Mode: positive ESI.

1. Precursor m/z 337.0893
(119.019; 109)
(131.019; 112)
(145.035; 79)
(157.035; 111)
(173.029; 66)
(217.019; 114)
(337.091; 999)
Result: No confident match or formula. CE 27.5.

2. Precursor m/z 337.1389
(79.055; 135) C6H7+
(81.071; 146) C6H9+
(82.066; 136) C5H8N+
(91.055; 146) C7H7+
(92.050; 145) C6H6N+
(93.070; 155) C7H9+
(105.070; 135) C8H9+
(126.091; 162) C7H12NO+
(128.071; 182) C6H10NO2+
(152.071; 469) C8H10NO2+ (C8H11NO4 lost)
(166.050; 999) C8H8NO3+ (C8H13NO3 lost)
(176.034; 127) C9H6NO3+ (C7H15NO3 lost)
(182.045; 164) C8H8NO4+ (C8H13NO2 lost)
(271.107; 194)
(283.107; 786) C16H15N2O3+ (3 H2O lost)
(289.117; 147)
(301.118; 659) C16H17N2O4+ (2 H2O lost)
(319.129; 624) C16H19N2O5+ (H2O lost)
Result: C16H21N2O6+; most likely C16H20N2O6 as [M+H]+. No structure assigned. Estimated probability 0.93. CE 27.5.

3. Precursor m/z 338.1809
(56.966; 84)
(69.034; 116) C4H5O+
(70.066; 40) C4H8N+
(74.061; 93) C3H8NO+
(81.034; 72) C5H5O+
(85.029; 259) C4H5O2+
(97.029; 130) C5H5O2+
(98.976; 49)
(109.029; 48) C6H5O2+
(116.986; 49)
(127.039; 76) C6H7O3+
(130.123; 999) C7H16NO+
(146.996; 40)
(153.018; 79) C7H5O4+ (C7H23NO4 lost)
(176.128; 763) C8H18NO3+ (C6H10O5 lost)
(237.028; 41)
(247.024; 50)
(338.180; 47) C14H28NO8+ precursor
Result: C14H28NO8+; most likely C14H27NO8 as [M+H]+. No structure assigned. Estimated probability 0.96. CE 27.5.

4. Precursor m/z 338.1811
(56.966; 68)
(61.029; 46) C2H5O2+
(69.034; 118) C4H5O+
(70.066; 47) C4H8N+
(74.061; 110) C3H8NO+
(81.034; 53) C5H5O+
(85.029; 256) C4H5O2+
(88.076; 47) C4H10NO+
(97.029; 109) C5H5O2+
(109.029; 41) C6H5O2+
(116.986; 52)
(127.039; 67) C6H7O3+
(130.123; 999) C7H16NO+
(153.018; 77) C7H5O4+ (C7H23NO4 lost)
(163.039; 65) C9H7O3+ (C5H21NO5 lost)
(176.128; 872) C8H18NO3+ (C6H10O5 lost)
(219.028; 52)
(247.024; 50)
Result: C14H28NO8+; most likely C14H27NO8 as [M+H]+. No structure assigned. Estimated probability 0.97. CE 27.5.

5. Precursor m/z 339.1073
(89.039; 86) C7H5+
(117.034; 283) C8H5O+
(134.037; 20)
(135.044; 24)
(145.028; 574) C9H5O2+ (C7H14O6 lost)
(149.060; 86) C9H9O2+ (C7H10O6 lost)
(177.055; 999) C10H9O3+ (C6H10O5 lost)
(339.109; 26) C16H19O8+ precursor
Result: Ion formula C16H19O8+; adduct and structure open. Estimated probability 1.00. CE 27.5.

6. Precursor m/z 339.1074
(69.034; 61) C4H5O+
(81.034; 172) C5H5O+
(81.071; 21)
(85.029; 56) C4H5O2+
(89.039; 93) C7H5+
(99.045; 22)
(109.029; 62) C6H5O2+
(117.034; 257) C8H5O+
(127.039; 20)
(135.044; 26)
(145.028; 594) C9H5O2+ (C7H14O6 lost)
(149.060; 92) C9H9O2+ (C7H10O6 lost)
(177.055; 999) C10H9O3+ (C6H10O5 lost)
(186.054; 20)
(195.065; 24)
(321.097; 140) C16H17O7+ (H2O lost)
Result: Ion formula C16H19O8+; adduct and structure open. Likely class: Cinnamic acids and derivatives. Estimated probability 1.00. CE 27.5.

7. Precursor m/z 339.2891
(55.055; 557) C4H7+
(57.034; 255) C3H5O+
(57.071; 256) C4H9+
(67.055; 351) C5H7+
(69.071; 741) C5H9+
(71.086; 117) C5H11+
(79.055; 140) C6H7+
(81.071; 400) C6H9+
(83.086; 475) C6H11+
(93.070; 187) C7H9+
(95.086; 491) C7H11+
(97.102; 262) C7H13+
(107.086; 114) C8H11+
(109.102; 209) C8H13+
(111.117; 111) C8H15+
(121.102; 138) C9H13+
(135.117; 152) C10H15+
(339.290; 999) C21H39O3+ precursor
Result: C21H39O3+; most likely C21H40O4 as [M+H-H2O]+. No structure assigned. Likely class: Glycerolipids. Estimated probability 0.98. CE 27.5.

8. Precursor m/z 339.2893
(55.055; 225) C4H7+
(67.055; 373) C5H7+
(69.071; 474) C5H9+
(79.055; 157) C6H7+
(81.071; 999) C6H9+
(83.086; 261) C6H11+
(85.065; 185) C5H9O+
(93.070; 205) C7H9+
(95.086; 769) C7H11+
(97.102; 205) C7H13+
(105.070; 145) C8H9+
(107.086; 172) C8H11+
(109.101; 462) C8H13+
(121.101; 161) C9H13+
(123.117; 322) C9H15+
(135.117; 148) C10H15+
(177.055; 276)
(321.279; 165) C21H37O2+ (H2O lost)
Result: Ion formula C21H39O3+; adduct and structure open. Likely class: Fatty Acyls. Estimated probability 1.00. CE 27.5.

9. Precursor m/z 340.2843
(55.055; 189) C4H7+
(60.045; 382) C2H6NO+
(67.055; 143) C5H7+
(69.071; 255) C5H9+
(81.071; 207) C6H9+
(83.086; 195) C6H11+
(91.055; 82) C7H7+
(93.070; 74) C7H9+
(95.086; 208) C7H11+
(97.102; 131) C7H13+
(107.086; 54) C8H11+
(109.101; 130) C8H13+
(119.086; 69) C9H11+
(142.159; 130) C9H20N+ (C11H18O3 lost)
(263.237; 81) C18H31O+ (C2H7NO2 lost)
(280.264; 124) C18H34NO+ (C2H4O2 lost)
(298.274; 168) C18H36NO2+ (C2H2O lost)
(340.285; 999) C20H38NO3+ precursor
Result: Ion formula C20H38NO3+; adduct and structure open. Estimated probability 1.00. CE 27.5.

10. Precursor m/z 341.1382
(87.045; 146) C4H7O2+
(91.054; 159) C7H7+
(103.055; 378) C8H7+
(105.070; 181) C8H9+
(131.049; 445) C9H7O+
(133.028; 250) C8H5O2+
(137.060; 999) C8H9O2+
(161.060; 208) C10H9O2+ (C10H12O3 lost)
(163.075; 422) C10H11O2+ (C10H10O3 lost)
(175.075; 293) C11H11O2+ (C9H10O3 lost)
(187.076; 273) C12H11O2+ (C8H10O3 lost)
(217.086; 146) C13H13O3+ (C7H8O2 lost)
(231.080; 163) C17H11O+ (C3H10O4 lost)
(279.101; 162) C18H15O3+ (C2H6O2 lost)
(291.101; 228) C19H15O3+ (CH6O2 lost)
(311.128; 205) C19H19O4+ (CH2O lost)
(323.127; 393) C20H19O4+ (H2O lost)
(341.142; 260) C20H21O5+ precursor
Result: Ion formula C20H21O5+; adduct and structure open. Estimated probability 1.00. CE 27.5.

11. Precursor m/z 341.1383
(69.071; 138) C5H9+
(81.071; 177) C6H9+
(95.086; 130) C7H11+
(137.060; 999) C8H9O2+
(175.075; 243) C11H11O2+ (C9H10O3 lost)
(187.075; 367) C12H11O2+ (C8H10O3 lost)
(203.085; 166) C16H11+ (C4H10O5 lost)
(211.075; 214) C14H11O2+ (C6H10O3 lost)
(231.081; 170) C17H11O+ (C3H10O4 lost)
(239.071; 160) C15H11O3+ (C5H10O2 lost)
(248.083; 231) C17H12O2+•
(263.107; 197) C18H15O2+ (C2H6O3 lost)
(270.088; 133) C16H14O4+•
(271.096; 418) C16H15O4+ (C4H6O lost)
(291.101; 511) C19H15O3+ (CH6O2 lost)
(309.111; 149)
(323.128; 310) C20H19O4+ (H2O lost)
(341.138; 378) C20H21O5+ precursor
Result: Ion formula C20H21O5+; adduct and structure open. Estimated probability 1.00. CE 27.5.

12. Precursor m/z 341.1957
(55.055; 686) C4H7+
(79.055; 490) C6H7+
(81.071; 390) C6H9+
(83.086; 740) C6H11+
(91.055; 791) C7H7+
(93.070; 450) C7H9+
(105.070; 596) C8H9+
(117.070; 543) C9H9+
(129.070; 490) C10H9+
(131.085; 413) C10H11+
(137.060; 999) C8H9O2+
(147.080; 564) C10H11O+ (C8H18O5 lost)
(203.086; 419)
(219.080; 413)
(248.083; 435)
(263.107; 420)
(279.101; 529)
(291.102; 690)
Result: Ion formula C18H29O6+; adduct and structure open. Estimated probability 0.94. CE 27.5.

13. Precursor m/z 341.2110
(67.055; 171) C5H7+
(79.055; 149) C6H7+
(81.070; 193) C6H9+
(85.065; 190) C5H9O+
(93.070; 191) C7H9+
(95.086; 355) C7H11+
(105.070; 139) C8H9+
(107.086; 149) C8H11+
(109.101; 171) C8H13+
(119.086; 133) C9H11+
(133.101; 163) C10H13+
(145.101; 204) C11H13+ (C11H16O3 lost)
(151.076; 999) C9H11O2+ (C13H18O lost)
(189.091; 165) C12H13O2+ (C10H16O lost)
(191.107; 172) C12H15O2+ (C10H14O lost)
(229.123; 188) C15H17O2+ (C7H12O lost)
(283.169; 191) C19H23O2+ (C3H6O lost)
(341.210; 544) C22H29O3+ precursor
Result: Ion formula C22H29O3+; adduct and structure open. Estimated probability 1.00. CE 27.5.

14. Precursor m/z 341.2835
(55.055; 317) C4H7+
(57.071; 436) C4H9+
(71.086; 332) C5H11+
(81.071; 999) C6H9+
(91.055; 321) C7H7+
(93.070; 655) C7H9+
(95.086; 775) C7H11+
(105.070; 544) C8H9+
(107.086; 571) C8H11+
(109.102; 413) C8H13+
(119.086; 716) C9H11+
(121.101; 412) C9H13+
(133.101; 337) C10H13+
(149.133; 349) C11H17+ (C13H20O lost)
(159.117; 503) C12H15+ (C12H22O lost)
(173.133; 360) C13H17+ (C11H20O lost)
(283.241; 410)
(323.274; 357) C24H35+ (H2O lost)
Result: Ion formula C24H37O+; adduct and structure open. Estimated probability 0.99. CE 27.5.

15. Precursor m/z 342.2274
(55.055; 94) C4H7+
(71.086; 105) C5H11+
(81.070; 66) C6H9+
(83.050; 88) C5H7O+
(86.061; 182) C4H8NO+
(93.071; 76) C7H9+
(98.097; 116) C6H12N+
(101.060; 68) C5H9O2+
(116.107; 307) C6H14NO+
(119.086; 66) C9H11+
(142.086; 127) C7H12NO2+
(143.107; 121) C8H15O2+ (C10H17NO3 lost)
(164.107; 71) C10H14NO+ (C8H18O4 lost)
(208.133; 99) C12H18NO2+ (C6H14O3 lost)
(214.180; 146) C12H24NO2+ (C6H8O3 lost)
(226.144; 344) C12H20NO3+ (C6H12O2 lost)
(244.154; 999) C12H22NO4+ (C6H10O lost)
(342.227; 77) C18H32NO5+ precursor
Result: Tentative composition C18H32NO5+. Estimated probability 0.82. CE 27.5.

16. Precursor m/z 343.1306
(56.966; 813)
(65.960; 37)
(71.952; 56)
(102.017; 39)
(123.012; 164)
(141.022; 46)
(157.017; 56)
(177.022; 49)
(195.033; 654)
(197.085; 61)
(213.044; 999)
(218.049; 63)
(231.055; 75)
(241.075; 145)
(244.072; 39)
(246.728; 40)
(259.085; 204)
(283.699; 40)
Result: Not annotated. CE 27.5.

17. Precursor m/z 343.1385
(55.019; 89) C3H3O+
(69.034; 45) C4H5O+
(79.055; 100) C6H7+
(81.034; 88) C5H5O+
(81.071; 49) C6H9+
(85.029; 51) C4H5O2+
(93.070; 50) C7H9+
(95.108; 43)
(103.055; 92) C8H7+
(105.070; 581) C8H9+
(122.037; 73)
(133.065; 999) C9H9O+
(137.060; 801) C8H9O2+
(153.018; 38)
(165.091; 436) C10H13O2+ (C6H10O6 lost)
(259.079; 86)
(282.244; 38)
(343.137; 130) C16H23O8+ precursor
Result: Ion formula C16H23O8+; adduct and structure open. Estimated probability 0.98. CE 27.5.

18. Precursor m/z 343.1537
(91.055; 315) C7H7+
(103.055; 317) C8H7+
(107.049; 370) C7H7O+
(129.070; 224) C10H9+
(131.049; 242) C9H7O+
(137.060; 999) C8H9O2+
(161.060; 419) C10H9O2+ (C10H14O3 lost)
(163.075; 415) C10H11O2+ (C10H12O3 lost)
(167.071; 283) C9H11O3+ (C11H12O2 lost)
(175.075; 406) C11H11O2+ (C9H12O3 lost)
(181.086; 455) C10H13O3+ (C10H10O2 lost)
(189.091; 467) C12H13O2+ (C8H10O3 lost)
(265.086; 280) C17H13O3+ (C3H10O2 lost)
(293.117; 230) C19H17O3+ (CH6O2 lost)
(297.112; 736) C18H17O4+ (C2H6O lost)
(311.127; 975) C19H19O4+ (CH4O lost)
(325.143; 345) C20H21O4+ (H2O lost)
(343.153; 498) C20H23O5+ precursor
Result: Ion formula C20H23O5+; adduct and structure open. Estimated probability 1.00. CE 27.5.

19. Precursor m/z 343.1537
(151.076; 94) C9H11O2+ (C11H12O3 lost)
(165.055; 388) C9H9O3+ (C11H14O2 lost)
(211.076; 70) C14H11O2+ (C6H12O3 lost)
(237.091; 66) C16H13O2+ (C4H10O3 lost)
(239.107; 116) C16H15O2+ (C4H8O3 lost)
(251.107; 169) C17H15O2+ (C3H8O3 lost)
(253.086; 173) C16H13O3+ (C4H10O2 lost)
(266.130; 137) C18H18O2+•
(267.068; 71)
(267.101; 119) C17H15O3+ (C3H8O2 lost)
(281.081; 124) C17H13O4+ (C3H10O lost)
(282.089; 130) C17H14O4+•
(284.104; 180) C17H16O4+•
(297.112; 999) C18H17O4+ (C2H6O lost)
(297.148; 724) C19H21O3+ (CH2O2 lost)
(315.159; 207) C19H23O4+ (CO lost)
(325.143; 582) C20H21O4+ (H2O lost)
(343.154; 496) C20H23O5+ precursor
Result: Ion formula C20H23O5+; adduct and structure open. Likely class: 2-arylbenzofuran flavonoids. Estimated probability 1.00. CE 27.5.

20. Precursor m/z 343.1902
(53.039; 83) C4H5+
(55.019; 31)
(55.055; 185) C4H7+
(67.055; 32)
(79.055; 555) C6H7+
(91.055; 339) C7H7+
(93.070; 168) C7H9+
(95.050; 228) C6H7O+
(95.086; 33)
(105.045; 37)
(105.070; 40) C8H9+
(107.050; 999) C7H7O+
(107.086; 39)
(121.065; 92) C8H9O+
(121.101; 95) C9H13+
(149.096; 362) C10H13O+ (C11H14O3 lost)
(269.154; 34)
(343.190; 274) C21H27O4+ precursor
Result: Ion formula C21H27O4+; adduct and structure open. Estimated probability 1.00. CE 27.5.
Chance of each structure: Cinerin ii, CC=CCC1=C(C)C(OC(=O)C2C(C=C(C)C(=O)OC)C2(C)C)CC1=O as [M+H-H2O]+ (0.30); Trichoether B, CC=CC=CC=C(C=O)C(OCc1c(O)cccc1CCC)C(C)=O as [M+H]+ (0.09); something else (0.61)

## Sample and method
Source given for the study: Triadica sebifera
MS platform: Q Exactive
Dataset: Reference metabolome of Triadica sebifera, several tissues, redundant spectra removed
